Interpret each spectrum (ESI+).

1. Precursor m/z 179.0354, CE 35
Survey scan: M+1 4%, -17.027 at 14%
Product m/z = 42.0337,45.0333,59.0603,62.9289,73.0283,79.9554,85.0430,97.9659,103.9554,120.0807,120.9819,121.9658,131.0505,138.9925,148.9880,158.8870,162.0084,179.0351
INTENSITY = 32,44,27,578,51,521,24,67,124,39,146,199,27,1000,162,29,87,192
No annotation. Eluted at 9.0 min.

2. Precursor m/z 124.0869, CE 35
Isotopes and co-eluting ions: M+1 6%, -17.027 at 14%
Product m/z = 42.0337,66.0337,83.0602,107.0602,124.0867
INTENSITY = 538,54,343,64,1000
Fragments: 83.0602 C4H7N2+, 42.0337 C2H4N+. The ion is C6H10N3+. Estimated probability 1.00. Eluted at 9.0 min.

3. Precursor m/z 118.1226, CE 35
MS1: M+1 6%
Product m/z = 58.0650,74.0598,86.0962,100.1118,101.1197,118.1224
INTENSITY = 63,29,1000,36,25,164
Fragments: 86.0962 C5H12N+, 58.0650 C3H8N+. The ion is C6H16NO+. Estimated probability 1.00. Eluted at 9.0 min.

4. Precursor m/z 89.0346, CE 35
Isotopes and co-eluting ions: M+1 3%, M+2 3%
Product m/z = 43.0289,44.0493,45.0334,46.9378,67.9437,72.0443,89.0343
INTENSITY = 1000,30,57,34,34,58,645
Ion C2H5N2O2+, likely [M+H]+ of C2H4N2O2; structure open. Estimated probability 0.99. Eluted at 9.0 min.

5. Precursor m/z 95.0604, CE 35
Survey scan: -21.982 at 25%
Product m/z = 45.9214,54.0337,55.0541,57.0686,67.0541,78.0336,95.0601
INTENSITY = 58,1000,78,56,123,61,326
Fragment formulas: 78.0336 C5H4N+, 55.0541 C4H7+, 54.0337 C3H4N+. The ion is C5H7N2+. Estimated probability 1.00. Eluted at 9.0 min.

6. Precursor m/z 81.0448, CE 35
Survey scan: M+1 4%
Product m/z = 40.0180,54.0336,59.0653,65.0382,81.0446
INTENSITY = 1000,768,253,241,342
Assigned ions: 54.0336 C3H4N+, 40.0180 C2H2N+. The ion is C4H5N2+. Estimated probability 1.00. Eluted at 9.0 min.

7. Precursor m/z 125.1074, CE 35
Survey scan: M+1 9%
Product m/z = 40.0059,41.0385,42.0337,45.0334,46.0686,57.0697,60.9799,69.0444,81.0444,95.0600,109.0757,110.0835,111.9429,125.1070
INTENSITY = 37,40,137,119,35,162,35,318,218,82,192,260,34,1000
Main product ions: 109.0757 C6H9N2+, 81.0444 C4H5N2+, 69.0444 C3H5N2+, 57.0697 C4H9+. The ion is C7H13N2+. Class: Azoles. Estimated probability 1.00. Eluted at 9.0 min.

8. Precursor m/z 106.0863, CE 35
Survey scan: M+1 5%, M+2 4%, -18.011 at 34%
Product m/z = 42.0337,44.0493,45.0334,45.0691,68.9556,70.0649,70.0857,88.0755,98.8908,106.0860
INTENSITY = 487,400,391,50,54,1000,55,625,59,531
Assigned ions: 88.0755 C4H10NO+, 70.0649 C4H8N+, 45.0334 C2H5O+, 44.0493 C2H6N+, 42.0337 C2H4N+. Diethanolamine, C4H11NO2, [M+H]+, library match (level 2). SMILES OCCNCCO. Belongs to Organonitrogen compounds. Eluted at 9.1 min.

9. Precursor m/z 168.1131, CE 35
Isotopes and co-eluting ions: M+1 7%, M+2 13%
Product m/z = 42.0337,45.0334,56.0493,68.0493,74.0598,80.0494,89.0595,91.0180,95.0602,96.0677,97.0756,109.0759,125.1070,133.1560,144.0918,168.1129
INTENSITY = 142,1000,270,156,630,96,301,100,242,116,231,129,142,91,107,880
Assigned ions: 97.0756 C5H9N2+, 95.0602 C5H7N2+, 74.0598 C3H8NO+, 68.0493 C4H6N+, 56.0493 C3H6N+, 45.0334 C2H5O+. The ion is C8H14N3O+. Estimated probability 0.96. Eluted at 9.1 min.

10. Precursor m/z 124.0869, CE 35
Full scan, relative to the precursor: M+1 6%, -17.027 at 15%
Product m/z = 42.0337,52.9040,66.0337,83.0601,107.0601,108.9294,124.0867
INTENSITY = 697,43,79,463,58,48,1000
The ion is C6H10N3+. Estimated probability 0.98. Eluted at 9.1 min.

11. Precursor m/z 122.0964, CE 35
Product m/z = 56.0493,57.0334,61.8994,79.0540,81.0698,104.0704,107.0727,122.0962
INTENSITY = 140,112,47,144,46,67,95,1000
Fragment formulas: 81.0698 C6H9+, 79.0540 C6H7+, 56.0493 C3H6N+. The ion is C8H12N+. Estimated probability 0.99. Eluted at 9.1 min.

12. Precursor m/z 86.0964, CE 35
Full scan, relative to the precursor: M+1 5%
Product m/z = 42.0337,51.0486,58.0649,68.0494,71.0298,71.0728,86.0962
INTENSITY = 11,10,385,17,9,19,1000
The ion is C5H12N+. Estimated probability 1.00. Eluted at 9.1 min.

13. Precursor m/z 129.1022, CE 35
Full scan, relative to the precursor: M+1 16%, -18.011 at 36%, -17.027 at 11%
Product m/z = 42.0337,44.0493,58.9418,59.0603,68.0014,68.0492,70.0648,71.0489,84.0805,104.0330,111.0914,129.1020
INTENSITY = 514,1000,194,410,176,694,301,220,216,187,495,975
Peaks explained: 68.0492 C4H6N+, 44.0493 C2H6N+. Ion C6H13N2O+, likely [M+H]+ of C6H12N2O; structure open. Estimated probability 0.82. Eluted at 9.1 min.
Structure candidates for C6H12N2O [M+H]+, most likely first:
CC1=NC(C)CC(O)N1 (in silico) 10%
N-ethenyl-2-hydroxy-N'-methylpropanimidamide, C=CNC(=NC)C(C)O 4%
something else 86%

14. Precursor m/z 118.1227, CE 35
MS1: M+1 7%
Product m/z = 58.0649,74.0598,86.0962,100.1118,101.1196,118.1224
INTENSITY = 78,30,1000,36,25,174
Main product ions: 86.0962 C5H12N+, 58.0649 C3H8N+. The ion is C6H16NO+. Estimated probability 1.00. Eluted at 9.1 min.

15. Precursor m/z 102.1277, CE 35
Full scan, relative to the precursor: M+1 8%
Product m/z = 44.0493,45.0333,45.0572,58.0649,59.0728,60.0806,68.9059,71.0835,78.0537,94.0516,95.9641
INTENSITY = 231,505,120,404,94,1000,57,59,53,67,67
Fragments: 60.0806 C3H10N+, 58.0649 C3H8N+, 44.0493 C2H6N+. The ion is C6H16N+. Estimated probability 1.00. Eluted at 9.1 min.

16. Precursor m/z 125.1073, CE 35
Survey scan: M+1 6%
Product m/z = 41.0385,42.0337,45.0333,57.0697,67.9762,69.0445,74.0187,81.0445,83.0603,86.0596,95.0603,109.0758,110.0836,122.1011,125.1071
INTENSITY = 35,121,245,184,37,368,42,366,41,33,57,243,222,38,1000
Assigned ions: 109.0758 C6H9N2+, 81.0445 C4H5N2+, 69.0445 C3H5N2+, 57.0697 C4H9+. The ion is C7H13N2+. Class: Azoles. Estimated probability 1.00. Eluted at 9.1 min.

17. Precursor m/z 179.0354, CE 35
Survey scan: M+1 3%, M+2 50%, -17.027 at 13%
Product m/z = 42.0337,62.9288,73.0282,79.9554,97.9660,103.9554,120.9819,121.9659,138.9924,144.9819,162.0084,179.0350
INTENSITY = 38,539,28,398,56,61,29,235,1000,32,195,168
No confident match or formula. Eluted at 9.1 min.

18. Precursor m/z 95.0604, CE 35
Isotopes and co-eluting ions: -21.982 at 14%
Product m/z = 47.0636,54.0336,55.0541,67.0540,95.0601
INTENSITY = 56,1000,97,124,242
The ion is C5H7N2+. Estimated probability 1.00. Eluted at 9.1 min.

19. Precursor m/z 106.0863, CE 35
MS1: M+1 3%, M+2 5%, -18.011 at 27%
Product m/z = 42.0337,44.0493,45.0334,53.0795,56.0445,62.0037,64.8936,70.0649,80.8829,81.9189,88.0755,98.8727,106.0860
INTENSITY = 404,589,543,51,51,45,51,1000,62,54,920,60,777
Peaks explained: 88.0755 C4H10NO+, 70.0649 C4H8N+, 45.0334 C2H5O+, 44.0493 C2H6N+, 42.0337 C2H4N+. Putatively Diethanolamine (C4H11NO2, [M+H]+): OCCNCCO. Eluted at 9.1 min.

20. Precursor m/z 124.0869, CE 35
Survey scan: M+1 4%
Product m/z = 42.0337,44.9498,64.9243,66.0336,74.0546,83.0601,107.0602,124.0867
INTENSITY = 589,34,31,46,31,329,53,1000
Fragment formulas: 83.0601 C4H7N2+, 42.0337 C2H4N+. The ion is C6H10N3+. Estimated probability 1.00. Eluted at 9.2 min.

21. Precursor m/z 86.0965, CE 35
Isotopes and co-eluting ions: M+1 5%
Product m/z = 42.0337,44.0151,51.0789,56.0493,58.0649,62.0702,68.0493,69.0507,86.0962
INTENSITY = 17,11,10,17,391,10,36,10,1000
The ion is C5H12N+. Estimated probability 1.00. Eluted at 9.2 min.

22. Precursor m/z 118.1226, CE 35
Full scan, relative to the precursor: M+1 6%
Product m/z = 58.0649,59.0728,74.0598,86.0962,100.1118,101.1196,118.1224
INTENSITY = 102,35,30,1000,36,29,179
Fragments: 86.0962 C5H12N+, 58.0649 C3H8N+. The ion is C6H16NO+. Estimated probability 1.00. Eluted at 9.2 min.

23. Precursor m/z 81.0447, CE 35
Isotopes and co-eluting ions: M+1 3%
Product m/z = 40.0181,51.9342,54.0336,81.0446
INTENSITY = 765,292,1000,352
Peaks explained: 54.0336 C3H4N+, 40.0181 C2H2N+. The ion is C4H5N2+. Estimated probability 1.00. Eluted at 9.2 min.

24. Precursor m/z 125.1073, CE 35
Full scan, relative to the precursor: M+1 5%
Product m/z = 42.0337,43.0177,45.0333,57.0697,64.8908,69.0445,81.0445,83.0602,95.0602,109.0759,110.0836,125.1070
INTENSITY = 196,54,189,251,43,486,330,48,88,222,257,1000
Peaks explained: 81.0445 C4H5N2+, 69.0445 C3H5N2+. The ion is C7H13N2+. Class: Azoles. Estimated probability 1.00. Eluted at 9.2 min.

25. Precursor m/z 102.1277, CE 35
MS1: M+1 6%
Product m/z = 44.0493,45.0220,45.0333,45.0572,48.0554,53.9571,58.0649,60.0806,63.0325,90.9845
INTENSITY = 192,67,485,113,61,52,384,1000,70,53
Peaks explained: 60.0806 C3H10N+, 58.0649 C3H8N+, 44.0493 C2H6N+. The ion is C6H16N+. Estimated probability 1.00. Eluted at 9.2 min.

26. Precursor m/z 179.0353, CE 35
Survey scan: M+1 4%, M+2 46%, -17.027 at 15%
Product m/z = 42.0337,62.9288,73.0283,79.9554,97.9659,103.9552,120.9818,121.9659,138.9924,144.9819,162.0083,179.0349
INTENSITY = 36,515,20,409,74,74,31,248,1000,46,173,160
No annotation. Eluted at 9.2 min.

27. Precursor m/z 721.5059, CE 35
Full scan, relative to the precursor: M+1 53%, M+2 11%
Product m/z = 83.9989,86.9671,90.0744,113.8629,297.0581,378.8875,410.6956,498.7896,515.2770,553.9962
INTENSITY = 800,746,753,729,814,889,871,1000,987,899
No annotation. Eluted at 9.2 min.

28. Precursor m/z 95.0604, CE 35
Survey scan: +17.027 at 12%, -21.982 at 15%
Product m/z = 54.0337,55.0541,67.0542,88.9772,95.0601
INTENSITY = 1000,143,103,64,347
Main product ions: 55.0541 C4H7+, 54.0337 C3H4N+. The ion is C5H7N2+. Estimated probability 1.00. Eluted at 9.2 min.

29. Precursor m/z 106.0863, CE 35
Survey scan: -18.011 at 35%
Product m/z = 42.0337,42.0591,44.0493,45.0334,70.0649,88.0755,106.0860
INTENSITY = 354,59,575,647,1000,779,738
The precursor loses H2O (water) to 88.0755, H4O2 (two waters) to 70.0649. Diethanolamine, C4H11NO2, [M+H]+, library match (level 2). SMILES OCCNCCO. Eluted at 9.2 min.

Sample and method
Species: Homo sapiens
MS platform: Thermo Orbitrap Fusion Lumos Tribrid
Study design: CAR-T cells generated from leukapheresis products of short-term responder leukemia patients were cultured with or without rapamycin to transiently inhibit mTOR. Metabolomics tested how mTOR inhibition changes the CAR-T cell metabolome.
Material: CAR-T cells
Health: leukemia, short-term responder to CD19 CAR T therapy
Treatment: rapamycin (mTOR inhibitor)
Method: HILIC positive mode
Sample: outcome: Short term responders
Study: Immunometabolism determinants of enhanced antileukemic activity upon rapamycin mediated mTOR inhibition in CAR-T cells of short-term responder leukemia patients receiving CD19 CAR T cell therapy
